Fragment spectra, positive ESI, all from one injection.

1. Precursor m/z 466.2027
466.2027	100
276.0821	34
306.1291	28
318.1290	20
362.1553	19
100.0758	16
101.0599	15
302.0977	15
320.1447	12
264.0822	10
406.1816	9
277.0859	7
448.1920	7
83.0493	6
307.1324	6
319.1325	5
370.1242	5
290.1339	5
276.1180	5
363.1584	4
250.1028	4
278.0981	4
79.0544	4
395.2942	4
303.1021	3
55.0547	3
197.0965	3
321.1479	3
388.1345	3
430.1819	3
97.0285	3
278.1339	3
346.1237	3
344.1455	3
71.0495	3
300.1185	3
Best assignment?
C27H29FNO5+; most likely C27H28FNO5 as [M+H]+. No structure assigned. Retention 4.7 min.
Fragment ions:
55.0547: C4H7+
71.0495: C4H7O+
79.0544: C6H7+
83.0493: C5H7O+
97.0285: C5H5O2+
100.0758: C5H10NO+
101.0599: C5H9O2+
197.0965: C14H13O+
250.1028: C17H13FN+
264.0822: C17H11FNO+
276.0821: C18H11FNO+
276.1180: C19H15FN+
278.0981: C18H13FNO+
278.1339: C19H17FN+
290.1339: C20H17FN+
300.1185: C21H15FN+
302.0977: C20H13FNO+
306.1291: C20H17FNO+
320.1447: C21H19FNO+
344.1455: C23H19FNO+
370.1242: C24H17FNO2+ (C3H12O3 lost)
388.1345: C24H19FNO3+ (C3H10O2 lost)
406.1816: C25H25FNO3+ (C2H4O2 lost)
430.1819: C27H25FNO3+ (2 H2O lost)
448.1920: C27H27FNO4+ (H2O lost)
466.2027: C27H29FNO5+ precursor
Candidates, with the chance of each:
CC(C)c1c(C(=O)O)c(-c2ccccc2)c(-c2ccc(F)cc2)n1CCC1CC(O)CC(=O)O1 as [M+H]+: 0.08
CC(C)n1c(CCC2CC(O)CC(=O)O2)c(-c2ccc(F)cc2)c(-c2ccccc2)c1C(=O)O as [M+H]+: 0.07
CC(C)c1c2c(c(-c3ccc(F)cc3)n1CCC(O)CC(O)CC(=O)O)-c1ccccc1C2=O as [M+H]+ (in silico): 0.07
CC(C)c1c(C(=O)O)c(-c2ccccc2)c(-c2ccc(F)cc2)n1CCC(O)CC(O)CC(=O)O as [M+H-H2O]+: 0.04
something else: 0.74

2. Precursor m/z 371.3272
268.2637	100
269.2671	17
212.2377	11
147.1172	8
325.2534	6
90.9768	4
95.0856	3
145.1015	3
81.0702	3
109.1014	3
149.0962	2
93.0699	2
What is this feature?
Level 3: C21H43N2O3 | [M]+ | Myristamidopropyl betaine or isomer | CCCCCCCCCCCCCC(=O)NCCC[N+](C)(C)CC(=O)O The spectrum does not place double bonds or branches. Retention 4.8 min.
Fragment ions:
81.0702: C6H9+
95.0856: C7H11+
109.1014: C8H13+
268.2637: C17H34NO+

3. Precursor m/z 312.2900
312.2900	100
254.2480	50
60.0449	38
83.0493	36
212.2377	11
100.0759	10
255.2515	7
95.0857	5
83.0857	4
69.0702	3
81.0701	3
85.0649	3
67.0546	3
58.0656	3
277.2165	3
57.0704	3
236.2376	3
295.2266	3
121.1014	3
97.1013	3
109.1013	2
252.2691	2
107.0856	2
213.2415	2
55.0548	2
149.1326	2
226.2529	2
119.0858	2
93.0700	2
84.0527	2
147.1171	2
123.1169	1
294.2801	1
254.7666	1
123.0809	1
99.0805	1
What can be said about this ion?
Best ion formula, uncertain: C19H38NO2+. Retention 4.8 min.
Fragment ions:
57.0704: C4H9+
58.0656: C3H8N+
60.0449: C2H6NO+
67.0546: C5H7+
69.0702: C5H9+
81.0701: C6H9+
83.0493: C5H7O+
83.0857: C6H11+
85.0649: C5H9O+
95.0857: C7H11+
97.1013: C7H13+
100.0759: C5H10NO+
107.0856: C8H11+
109.1013: C8H13+
121.1014: C9H13+
212.2377: C14H30N+
236.2376: C16H30N+ (C3H8O2 lost)
252.2691: C17H34N+ (C2H4O2 lost)
254.2480: C16H32NO+ (C3H6O lost)
312.2900: C19H38NO2+ precursor

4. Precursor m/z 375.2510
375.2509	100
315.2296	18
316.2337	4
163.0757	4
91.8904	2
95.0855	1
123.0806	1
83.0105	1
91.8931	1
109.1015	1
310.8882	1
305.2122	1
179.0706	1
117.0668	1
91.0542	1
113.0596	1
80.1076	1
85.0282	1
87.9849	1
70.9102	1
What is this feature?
C21H36NaO4+; most likely C21H36O4 as [M+Na]+. No structure assigned. Retention 4.8 min.
Fragment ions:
83.0105: C2H4NaO2+
85.0282: C4H5O2+
91.0542: C7H7+
95.0855: C7H11+
109.1015: C8H13+
113.0596: C6H9O2+
123.0806: C8H11O+
163.0757: C10H11O2+
179.0706: C10H11O3+
305.2122: C19H29O3+ (C2H7NaO lost)
315.2296: C19H32NaO2+ (C2H4O2 lost)
375.2509: C21H36NaO4+ precursor

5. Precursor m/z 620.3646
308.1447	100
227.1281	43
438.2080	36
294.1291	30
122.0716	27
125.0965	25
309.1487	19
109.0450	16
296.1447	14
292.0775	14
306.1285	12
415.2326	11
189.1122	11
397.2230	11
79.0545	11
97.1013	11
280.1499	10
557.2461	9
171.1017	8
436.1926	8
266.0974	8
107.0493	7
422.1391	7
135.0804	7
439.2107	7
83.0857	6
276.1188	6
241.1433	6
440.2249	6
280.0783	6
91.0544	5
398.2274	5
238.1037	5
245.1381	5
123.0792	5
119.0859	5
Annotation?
Composition C30H54NO12+; not identified further. Retention 4.8 min.
Fragment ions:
79.0545: C6H7+
83.0857: C6H11+
91.0544: C7H7+
97.1013: C7H13+
107.0493: C7H7O+
119.0859: C9H11+
125.0965: C8H13O+
135.0804: C9H11O+
171.1017: C9H15O3+
189.1122: C9H17O4+
227.1281: C12H19O4+
241.1433: C13H21O4+
245.1381: C12H21O5+
266.0974: C20H12N+
294.1291: C22H16N+
296.1447: C22H18N+
306.1285: C23H16N+
308.1447: C23H18N+
397.2230: C21H33O7+
415.2326: C21H35O8+

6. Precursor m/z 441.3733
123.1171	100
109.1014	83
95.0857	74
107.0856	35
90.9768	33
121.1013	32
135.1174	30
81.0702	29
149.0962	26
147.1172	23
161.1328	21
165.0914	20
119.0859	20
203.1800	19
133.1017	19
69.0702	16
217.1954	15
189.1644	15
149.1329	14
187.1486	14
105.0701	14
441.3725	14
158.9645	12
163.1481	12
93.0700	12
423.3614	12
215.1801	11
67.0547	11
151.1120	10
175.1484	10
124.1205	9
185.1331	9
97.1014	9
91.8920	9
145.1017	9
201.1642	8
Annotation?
Composition C30H49O2+; not identified further. Retention 4.9 min.
Fragment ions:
67.0547: C5H7+
69.0702: C5H9+
81.0702: C6H9+
93.0700: C7H9+
95.0857: C7H11+
97.1014: C7H13+
105.0701: C8H9+
107.0856: C8H11+
109.1014: C8H13+
119.0859: C9H11+
121.1013: C9H13+
123.1171: C9H15+
133.1017: C10H13+
135.1174: C10H15+
145.1017: C11H13+
147.1172: C11H15+
149.0962: C10H13O+
149.1329: C11H17+
151.1120: C10H15O+
161.1328: C12H17+
163.1481: C12H19+
165.0914: C10H13O2+
175.1484: C13H19+
185.1331: C14H17+
187.1486: C14H19+
189.1644: C14H21+
201.1642: C15H21+
203.1800: C15H23+
215.1801: C16H23+
217.1954: C16H25+
441.3725: C30H49O2+ precursor
Candidates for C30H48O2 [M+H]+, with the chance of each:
allobetulone, CC1(C)CCC23CCC4(C)C(CCC5C6(C)CCC(=O)C(C)(C)C6CCC54C)C2C1OC3: 0.08
Betulinaldehyde, C=C(C)C1CCC2(C=O)CCC3(C)C(CCC4C5(C)CCC(O)C(C)(C)C5CCC43C)C12: 0.04
CC1(C)CCC23CCC4(C)C(CCC5C6(C)C(=O)CCC(C)(C)C6CCC54C)C2C1OC3: 0.04
C=C(C=O)C1CCC2(C)CCC3(C)C(CCC4C5(C)CCC(O)C(C)(C)C5CCC43C)C12: 0.03
something else: 0.81

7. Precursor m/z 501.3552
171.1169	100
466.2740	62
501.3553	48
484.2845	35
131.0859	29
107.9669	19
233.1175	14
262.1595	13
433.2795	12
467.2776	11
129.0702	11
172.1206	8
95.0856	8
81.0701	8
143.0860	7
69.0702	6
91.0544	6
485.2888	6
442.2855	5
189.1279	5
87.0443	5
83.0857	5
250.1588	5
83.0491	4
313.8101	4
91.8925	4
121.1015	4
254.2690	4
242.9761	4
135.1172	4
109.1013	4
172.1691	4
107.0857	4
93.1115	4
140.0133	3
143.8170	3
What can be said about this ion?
C29H50NaO5+; most likely C29H50O5 as [M+Na]+. No structure assigned. Likely class: Prenol lipids. Another ion of the same compound would help confirm this. Retention 4.9 min.
Fragment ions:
69.0702: C5H9+
81.0701: C6H9+
83.0491: C5H7O+
83.0857: C6H11+
87.0443: C4H7O2+
91.0544: C7H7+
95.0856: C7H11+
129.0702: C10H9+
131.0859: C10H11+
143.0860: C11H11+
171.1169: C13H15+
189.1279: C13H17O+
233.1175: C14H17O3+
501.3553: C29H50NaO5+ precursor

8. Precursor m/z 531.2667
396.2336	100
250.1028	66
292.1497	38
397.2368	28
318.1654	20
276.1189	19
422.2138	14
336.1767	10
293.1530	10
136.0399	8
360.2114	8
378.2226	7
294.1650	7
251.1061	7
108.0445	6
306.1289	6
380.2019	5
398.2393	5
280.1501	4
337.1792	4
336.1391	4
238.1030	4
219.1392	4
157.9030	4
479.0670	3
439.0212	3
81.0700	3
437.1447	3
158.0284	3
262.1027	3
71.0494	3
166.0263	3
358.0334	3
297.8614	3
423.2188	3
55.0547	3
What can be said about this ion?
C32H36FN2O4+; most likely C32H35FN2O4 as [M+H]+. No structure assigned. Likely class: Pyrroles. Retention 5.1 min.
Fragment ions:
108.0445: C6H6NO+
250.1028: C17H13FN+
276.1189: C19H15FN+
280.1501: C19H19FN+
292.1497: C20H19FN+
294.1650: C20H21FN+
318.1654: C22H21FN+
336.1767: C22H23FNO+
422.2138: C26H29FNO3+
Candidates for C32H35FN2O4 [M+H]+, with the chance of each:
CC(O)CC(O)CCn1c(-c2ccc(F)cc2)c(-c2ccccc2)c(C(=O)Nc2ccc(O)cc2)c1C(C)C (in silico): 0.13
CC(O)CC(O)CCn1c(-c2ccc(F)cc2)c(-c2ccccc2)c(C(=O)Nc2ccccc2O)c1C(C)C (in silico): 0.07
something else: 0.80

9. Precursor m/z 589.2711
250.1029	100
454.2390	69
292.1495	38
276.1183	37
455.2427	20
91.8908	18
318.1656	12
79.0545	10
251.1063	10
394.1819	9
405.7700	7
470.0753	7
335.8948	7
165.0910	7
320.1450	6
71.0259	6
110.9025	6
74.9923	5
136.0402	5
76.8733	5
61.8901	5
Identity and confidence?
C34H38FN2O6+; most likely C34H37FN2O6 as [M+H]+. No structure assigned. Likely class: Pyrroles. Retention 5.1 min.
Fragment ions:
79.0545: C6H7+
165.0910: C10H13O2+
250.1029: C17H13FN+
276.1183: C19H15FN+
292.1495: C20H19FN+
318.1656: C22H21FN+
Candidates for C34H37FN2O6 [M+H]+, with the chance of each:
COC(=O)CC(O)CC(O)CCn1c(-c2ccc(F)cc2)c(-c2ccccc2)c(C(=O)Nc2ccc(O)cc2)c1C(C)C (in silico): 0.06
COC(=O)CC(O)CC(O)CCn1c(-c2ccc(F)cc2)c(-c2ccccc2)c(C(=O)Nc2ccccc2O)c1C(C)C (in silico): 0.06
something else: 0.88

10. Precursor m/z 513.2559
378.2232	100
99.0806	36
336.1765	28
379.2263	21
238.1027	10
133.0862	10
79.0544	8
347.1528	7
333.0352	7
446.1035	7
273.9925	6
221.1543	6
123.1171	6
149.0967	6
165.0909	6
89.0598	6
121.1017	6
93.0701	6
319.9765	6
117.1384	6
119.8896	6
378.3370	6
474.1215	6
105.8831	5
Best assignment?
Best ion formula, uncertain: C32H34FN2O3+. Another ion of the same compound would help confirm this. Retention 5.2 min.
Fragment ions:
79.0544: C6H7+
93.0701: C7H9+
99.0806: C6H11O+
117.1384: C6H17N2+
123.1171: C9H15+
165.0909: C10H13O2+
238.1027: C16H13FN+

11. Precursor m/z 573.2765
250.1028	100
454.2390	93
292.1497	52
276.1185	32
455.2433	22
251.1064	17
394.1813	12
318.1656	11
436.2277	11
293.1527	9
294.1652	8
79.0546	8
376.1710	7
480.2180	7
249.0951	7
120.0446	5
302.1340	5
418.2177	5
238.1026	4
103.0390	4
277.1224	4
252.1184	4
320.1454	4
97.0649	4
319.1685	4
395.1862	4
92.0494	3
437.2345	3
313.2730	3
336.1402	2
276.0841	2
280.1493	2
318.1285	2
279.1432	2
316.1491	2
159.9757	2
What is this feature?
C34H38FN2O5+; most likely C34H37FN2O5 as [M+H]+. No structure assigned. Retention 5.2 min.
Fragment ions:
120.0446: C7H6NO+
238.1026: C16H13FN+
250.1028: C17H13FN+
276.1185: C19H15FN+
292.1497: C20H19FN+
294.1652: C20H21FN+
302.1340: C21H17FN+
318.1656: C22H21FN+
Candidates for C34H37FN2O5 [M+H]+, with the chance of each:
COC(=O)CC(O)CC(O)CCn1c(-c2ccc(F)cc2)c(-c2ccccc2)c(C(=O)Nc2ccccc2)c1C(C)C: 0.49
COC(CC(=O)O)CC(O)CCn1c(-c2ccc(F)cc2)c(-c2ccccc2)c(C(=O)Nc2ccccc2)c1C(C)C: 0.15
CC(C)c1c(C(=O)Nc2ccccc2)c(-c2ccccc2)c(-c2ccc(F)cc2)n1CCC(O)CC(CO)CC(=O)O: 0.03
something else: 0.33

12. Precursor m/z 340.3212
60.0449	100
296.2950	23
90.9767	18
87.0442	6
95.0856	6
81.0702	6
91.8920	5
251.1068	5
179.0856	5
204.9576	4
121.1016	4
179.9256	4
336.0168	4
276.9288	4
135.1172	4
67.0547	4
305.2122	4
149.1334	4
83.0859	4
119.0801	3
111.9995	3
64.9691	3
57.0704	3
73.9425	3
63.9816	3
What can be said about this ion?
Composition C21H42NO2+; not identified further. Retention 5.5 min.
Fragment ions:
60.0449: C2H6NO+
81.0702: C6H9+
87.0442: C4H7O2+
95.0856: C7H11+
121.1016: C9H13+
296.2950: C19H38NO+ (C2H4O lost)

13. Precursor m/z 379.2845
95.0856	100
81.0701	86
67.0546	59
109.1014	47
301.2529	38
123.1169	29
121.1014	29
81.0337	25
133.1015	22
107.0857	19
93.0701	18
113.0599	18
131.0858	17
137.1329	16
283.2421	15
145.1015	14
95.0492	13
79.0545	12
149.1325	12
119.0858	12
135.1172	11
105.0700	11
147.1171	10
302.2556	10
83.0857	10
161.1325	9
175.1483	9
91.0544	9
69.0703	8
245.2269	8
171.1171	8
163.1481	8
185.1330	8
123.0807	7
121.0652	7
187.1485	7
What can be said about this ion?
C23H39O4+; most likely C23H38O4 as [M+H]+. No structure assigned. Retention 5.5 min.
Fragment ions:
67.0546: C5H7+
69.0703: C5H9+
79.0545: C6H7+
81.0337: C5H5O+
81.0701: C6H9+
83.0857: C6H11+
91.0544: C7H7+
93.0701: C7H9+
95.0492: C6H7O+
95.0856: C7H11+
105.0700: C8H9+
107.0857: C8H11+
109.1014: C8H13+
113.0599: C6H9O2+
119.0858: C9H11+
121.0652: C8H9O+
121.1014: C9H13+
123.0807: C8H11O+
123.1169: C9H15+
131.0858: C10H11+
133.1015: C10H13+
135.1172: C10H15+
137.1329: C10H17+
145.1015: C11H13+
147.1171: C11H15+
149.1325: C11H17+
161.1325: C12H17+
163.1481: C12H19+
171.1171: C13H15+
175.1483: C13H19+
185.1330: C14H17+
187.1485: C14H19+
245.2269: C18H29+
283.2421: C21H31+ (C2H8O4 lost)
301.2529: C21H33O+ (C2H6O3 lost)
Candidates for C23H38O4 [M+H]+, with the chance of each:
Persenone A, CCCCCC=CCC=CCCCCCC=CC(=O)CC(O)COC(C)=O: 0.18
something else: 0.82

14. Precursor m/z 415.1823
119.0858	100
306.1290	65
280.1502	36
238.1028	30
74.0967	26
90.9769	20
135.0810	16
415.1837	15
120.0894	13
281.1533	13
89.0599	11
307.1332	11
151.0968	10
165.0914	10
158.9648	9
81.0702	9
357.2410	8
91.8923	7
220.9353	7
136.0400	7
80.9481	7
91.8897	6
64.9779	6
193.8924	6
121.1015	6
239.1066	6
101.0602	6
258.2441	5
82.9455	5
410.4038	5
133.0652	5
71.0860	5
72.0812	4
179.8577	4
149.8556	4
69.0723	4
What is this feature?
C26H24FN2O2+; most likely C26H23FN2O2 as [M+H]+. No structure assigned. Retention 5.7 min.
Fragment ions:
71.0860: C5H11+
72.0812: C4H10N+
74.0967: C4H12N+
81.0702: C6H9+
101.0602: C5H9O2+
119.0858: C9H11+
136.0400: C7H6NO2+
165.0914: C10H13O2+
238.1028: C16H13FN+
280.1502: C19H19FN+
415.1837: C26H24FN2O2+ precursor

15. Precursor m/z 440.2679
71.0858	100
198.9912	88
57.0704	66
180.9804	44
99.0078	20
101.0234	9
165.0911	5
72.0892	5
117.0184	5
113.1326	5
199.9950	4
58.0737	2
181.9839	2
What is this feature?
C20H38O7S, seen as [M+NH4]+. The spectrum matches Docusate, CCCCC(CC)COC(=O)CC(C(=O)OCC(CC)CCCC)S(=O)(=O)O (MSI level 2). Retention 5.8 min.
Fragment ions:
57.0704: C4H9+ (piece *CCCC)
71.0858: C5H11+
99.0078: C4H3O3+
101.0234: C4H5O3+
117.0184: C4H5O4+
180.9804: C4H5O6S+
198.9912: C4H7O7S+

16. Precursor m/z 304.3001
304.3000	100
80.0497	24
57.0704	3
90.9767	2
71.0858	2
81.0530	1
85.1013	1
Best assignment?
[M]+ of C21H38N: Cetylpyridinium, CCCCCCCCCCCCCCCC[n+]1ccccc1, or an isomer much like it. Likely class: Pyridines and derivatives. Retention 5.9 min.
Fragment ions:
57.0704: C4H9+
71.0858: C5H11+
80.0497: C5H6N+
85.1013: C6H13+
304.3000: C21H38N+ precursor
Candidates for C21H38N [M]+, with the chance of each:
Cetylpyridinium, CCCCCCCCCCCCCCCC[n+]1ccccc1: 0.98
something else: 0.02

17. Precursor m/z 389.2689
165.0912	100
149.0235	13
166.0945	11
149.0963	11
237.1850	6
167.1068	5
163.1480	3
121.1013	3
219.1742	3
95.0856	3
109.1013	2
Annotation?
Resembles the [M+H]+ spectrum of 5'-Carboxy-alpha-chromanol (Cc1c(C)c2c(c(C)c1O)CCC(C)(CCCC(C)C(=O)O)O2, m/z 321.2060); the precursor differs by +C5H8. Likely C24H36O4, observed as [M+H]+. Treat the relationship as a lead only. Retention 5.9 min.
Fragment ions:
95.0856: C7H11+
109.1013: C8H13+
121.1013: C9H13+
163.1480: C12H19+
165.0912: C10H13O2+
219.1742: C15H23O+

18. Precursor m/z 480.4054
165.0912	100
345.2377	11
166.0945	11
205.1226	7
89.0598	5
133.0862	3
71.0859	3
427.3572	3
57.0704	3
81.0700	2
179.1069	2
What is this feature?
C29H54NO4+; most likely C29H50O4 as [M+NH4]+. No structure assigned. Likely class: Prenol lipids. Retention 6.0 min.
Fragment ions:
165.0912: C10H13O2+
205.1226: C13H17O2+
Candidates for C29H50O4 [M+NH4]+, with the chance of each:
Cc1c(C)c2c(c(C)c1O)CCC(C)(CCCC(C)CCCC(C)(O)CCCC(C)(C)O)O2: 0.30
Cc1c(C)c2c(c(C)c1O)CCC(C)(CCCC(C)CC(O)CC(C)CCCC(C)(C)O)O2: 0.05
something else: 0.65

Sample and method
Sample origin: Homo sapiens
Acquired on: Q Exactive
Study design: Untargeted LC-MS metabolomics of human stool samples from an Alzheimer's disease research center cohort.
Material: stool
Project: U19 Stanford ADRC Samples
Accession: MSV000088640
